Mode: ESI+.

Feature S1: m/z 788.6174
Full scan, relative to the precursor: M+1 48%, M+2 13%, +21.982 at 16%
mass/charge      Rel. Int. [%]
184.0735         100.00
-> Likely formula C44H86NO8P ([M+H]+, ion C44H87NO8P+). Class: Glycerophospholipids. Confidence 0.99. RT 666 s. Collision energy 25.
Assigned peaks: m/z 184.0735 C5H15NO4P+

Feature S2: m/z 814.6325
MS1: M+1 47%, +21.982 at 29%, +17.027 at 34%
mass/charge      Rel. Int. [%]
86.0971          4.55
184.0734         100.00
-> Likely formula C46H88NO8P ([M+H]+, ion C46H89NO8P+). Confidence 0.96. RT 661 s. Collision energy 25.
Assigned peaks: m/z 86.0971 C5H12N+; m/z 184.0734 C5H15NO4P+

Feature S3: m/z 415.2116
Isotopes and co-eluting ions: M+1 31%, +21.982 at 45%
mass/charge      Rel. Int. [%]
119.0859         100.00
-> Ion formula C24H31O6+; adduct and structure open. Confidence 0.92. RT 660 s. Collision energy 25.
Assigned peaks: m/z 119.0859 C9H11+
Candidates, with the chance of each: Schizandrin, COc1cc2c(c(OC)c1OC)-c1c(cc(OC)c(OC)c1OC)CC(C)(O)C(C)C2 as [M+H-H2O]+: 0.30; Dimethyldibenzylidene sorbitol, Cc1ccc(C2OC3COC(c4ccc(C)c(C)c4)OC3C(C(O)CO)O2)cc1C as [M+H]+: 0.06; CCc1ccc(C2OC3COC(c4ccc(CC)cc4)OC3C(C(O)CO)O2)cc1 as [M+H]+: 0.04; something else: 0.60

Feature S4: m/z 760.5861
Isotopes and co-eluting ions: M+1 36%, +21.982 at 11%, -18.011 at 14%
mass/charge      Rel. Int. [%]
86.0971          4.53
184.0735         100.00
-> Likely formula C42H82NO8P ([M+H]+, ion C42H83NO8P+). Confidence 0.94. RT 664 s. Collision energy 25.
Assigned peaks: m/z 86.0971 C5H12N+; m/z 184.0735 C5H15NO4P+

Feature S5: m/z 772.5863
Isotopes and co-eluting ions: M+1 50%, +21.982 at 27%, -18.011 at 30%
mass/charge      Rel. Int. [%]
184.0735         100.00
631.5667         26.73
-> Ion formula C43H83NO8P+; adduct and structure open. Confidence 1.00. RT 668 s. Collision energy 25.
Assigned peaks: m/z 184.0735 C5H15NO4P+

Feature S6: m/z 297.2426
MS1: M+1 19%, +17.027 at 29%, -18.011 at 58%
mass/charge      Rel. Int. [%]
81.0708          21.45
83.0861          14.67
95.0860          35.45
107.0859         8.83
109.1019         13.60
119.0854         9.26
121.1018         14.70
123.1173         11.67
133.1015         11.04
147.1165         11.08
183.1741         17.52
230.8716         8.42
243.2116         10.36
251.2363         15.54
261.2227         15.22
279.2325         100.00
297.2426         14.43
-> Ion formula C18H33O3+; adduct and structure open. Confidence 1.00. RT 662 s. Collision energy 25.
Assigned peaks: m/z 81.0708 C6H9+; m/z 83.0861 C6H11+; m/z 95.0860 C7H11+; m/z 107.0859 C8H11+; m/z 109.1019 C8H13+; m/z 119.0854 C9H11+; m/z 121.1018 C9H13+; m/z 123.1173 C9H15+; m/z 133.1015 C10H13+; m/z 243.2116 C18H27+ (3 H2O lost); m/z 261.2227 C18H29O+ (2 H2O lost); m/z 279.2325 C18H31O2+ (H2O lost); m/z 297.2426 precursor

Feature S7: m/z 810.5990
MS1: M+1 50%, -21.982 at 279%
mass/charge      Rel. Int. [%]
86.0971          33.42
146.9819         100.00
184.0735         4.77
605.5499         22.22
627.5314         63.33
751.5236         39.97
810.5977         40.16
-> [M+Na]+ of PC 36:1, C44H86NO8P. Another ion of the same compound would help confirm this. Confidence 0.92. RT 659 s. Collision energy 25.
Assigned peaks: m/z 86.0971 C5H12N+; m/z 146.9819 C2H5NaO4P+; m/z 605.5499 C37H74NaO4+; m/z 810.5977 precursor

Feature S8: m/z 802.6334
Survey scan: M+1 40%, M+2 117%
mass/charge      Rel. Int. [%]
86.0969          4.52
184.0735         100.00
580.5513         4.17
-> phosphatidylcholine; PC 37:1; C45H88NO8P; [M+H]+. Only the total of carbons and double bonds is known. RT 665 s. Collision energy 25.
Assigned peaks: m/z 86.0969 C5H12N+; m/z 184.0735 C5H15NO4P+

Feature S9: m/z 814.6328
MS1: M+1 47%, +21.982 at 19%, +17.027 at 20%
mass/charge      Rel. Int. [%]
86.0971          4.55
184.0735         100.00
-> Likely formula C46H88NO8P ([M+H]+, ion C46H89NO8P+). Confidence 1.00. RT 667 s. Collision energy 25.
Assigned peaks: m/z 86.0971 C5H12N+; m/z 184.0735 C5H15NO4P+

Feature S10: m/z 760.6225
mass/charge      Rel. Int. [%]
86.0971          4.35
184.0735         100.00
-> [M+H]+ of PC O-35:1, C43H86NO7P. Confidence 0.93. RT 660 s. Collision energy 25.
Assigned peaks: m/z 86.0971 C5H12N+; m/z 184.0735 C5H15NO4P+

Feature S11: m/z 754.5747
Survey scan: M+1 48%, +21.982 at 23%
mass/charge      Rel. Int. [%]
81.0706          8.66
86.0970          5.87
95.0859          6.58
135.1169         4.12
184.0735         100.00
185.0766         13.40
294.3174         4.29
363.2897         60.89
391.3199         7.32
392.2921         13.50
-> Ion formula C43H81NO7P+; adduct and structure open. Confidence 0.99. RT 658 s. Collision energy 25.
Assigned peaks: m/z 81.0706 C6H9+; m/z 86.0970 C5H12N+; m/z 95.0859 C7H11+; m/z 135.1169 C10H15+; m/z 184.0735 C5H15NO4P+; m/z 294.3174 C20H40N+

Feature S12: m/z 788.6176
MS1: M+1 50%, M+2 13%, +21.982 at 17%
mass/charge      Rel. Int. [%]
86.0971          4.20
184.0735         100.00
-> Likely formula C44H86NO8P ([M+H]+, ion C44H87NO8P+). Confidence 0.99. RT 672 s. Collision energy 25.
Assigned peaks: m/z 86.0971 C5H12N+; m/z 184.0735 C5H15NO4P+

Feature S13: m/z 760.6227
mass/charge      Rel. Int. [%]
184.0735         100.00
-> [M+H]+ of PC O-35:1, C43H86NO7P. Confidence 0.93. RT 668 s. Collision energy 25.
Assigned peaks: m/z 184.0735 C5H15NO4P+

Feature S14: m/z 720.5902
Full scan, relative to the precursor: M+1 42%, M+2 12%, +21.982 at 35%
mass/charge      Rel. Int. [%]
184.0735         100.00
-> ether phosphatidylcholine; PC O-32:0; C40H82NO7P; [M+H]+. Sum composition; the individual chains are not resolved. RT 662 s. Collision energy 25.
Assigned peaks: m/z 184.0735 C5H15NO4P+

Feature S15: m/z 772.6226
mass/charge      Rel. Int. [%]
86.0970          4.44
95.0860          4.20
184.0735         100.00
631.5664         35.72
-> [M+H]+ of PC O-36:2, C44H86NO7P. Confidence 0.94. RT 667 s. Collision energy 25.
Assigned peaks: m/z 86.0970 C5H12N+; m/z 95.0860 C7H11+; m/z 184.0735 C5H15NO4P+

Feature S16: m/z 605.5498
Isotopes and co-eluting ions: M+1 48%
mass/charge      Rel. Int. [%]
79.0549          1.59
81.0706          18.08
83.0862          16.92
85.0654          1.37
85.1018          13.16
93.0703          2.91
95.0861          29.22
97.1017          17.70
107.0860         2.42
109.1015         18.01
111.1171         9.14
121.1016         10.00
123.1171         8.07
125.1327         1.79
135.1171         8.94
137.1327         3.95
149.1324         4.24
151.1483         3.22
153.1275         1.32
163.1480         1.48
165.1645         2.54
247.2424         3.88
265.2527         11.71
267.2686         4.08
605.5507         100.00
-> Ion formula C39H73O4+; adduct and structure open. Confidence 1.00. RT 660 s. Collision energy 25.
Assigned peaks: m/z 79.0549 C6H7+; m/z 81.0706 C6H9+; m/z 83.0862 C6H11+; m/z 85.0654 C5H9O+; m/z 85.1018 C6H13+; m/z 93.0703 C7H9+; m/z 95.0861 C7H11+; m/z 97.1017 C7H13+; m/z 107.0860 C8H11+; m/z 109.1015 C8H13+; m/z 111.1171 C8H15+; m/z 121.1016 C9H13+; m/z 123.1171 C9H15+; m/z 125.1327 C9H17+; m/z 135.1171 C10H15+; m/z 137.1327 C10H17+; m/z 149.1324 C11H17+; m/z 151.1483 C11H19+; m/z 153.1275 C10H17O+; m/z 163.1480 C12H19+; m/z 165.1645 C12H21+; m/z 247.2424 C18H31+; m/z 267.2686 C18H35O+; m/z 605.5507 precursor

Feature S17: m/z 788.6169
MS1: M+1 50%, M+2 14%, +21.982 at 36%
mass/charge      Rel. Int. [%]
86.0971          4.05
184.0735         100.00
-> Likely formula C44H86NO8P ([M+H]+, ion C44H87NO8P+). Confidence 0.99. RT 659 s. Collision energy 25.
Assigned peaks: m/z 86.0971 C5H12N+; m/z 184.0735 C5H15NO4P+

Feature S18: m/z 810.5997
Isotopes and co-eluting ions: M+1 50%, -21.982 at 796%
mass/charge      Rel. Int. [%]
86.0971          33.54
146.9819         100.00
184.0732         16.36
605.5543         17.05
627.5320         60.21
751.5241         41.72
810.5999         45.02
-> [M+Na]+ of PC 36:1, C44H86NO8P. Another ion of the same compound would help confirm this. Confidence 0.92. RT 668 s. Collision energy 25.
Assigned peaks: m/z 86.0971 C5H12N+; m/z 146.9819 C2H5NaO4P+; m/z 605.5543 C39H73O4+; m/z 810.5999 precursor

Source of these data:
Organism or sample type: Homo sapiens
Mass spectrometer: Thermo Q Exactive Orbitrap
Sample: a blank or control run
This injection: material: renal cancer cells; extract: methanol-chloroform lipid extraction; genotype: control shRNA (shNC); strain: RCC4; medium: DMEM with 10% fetal bovine serum; method: positive ion mode
Title: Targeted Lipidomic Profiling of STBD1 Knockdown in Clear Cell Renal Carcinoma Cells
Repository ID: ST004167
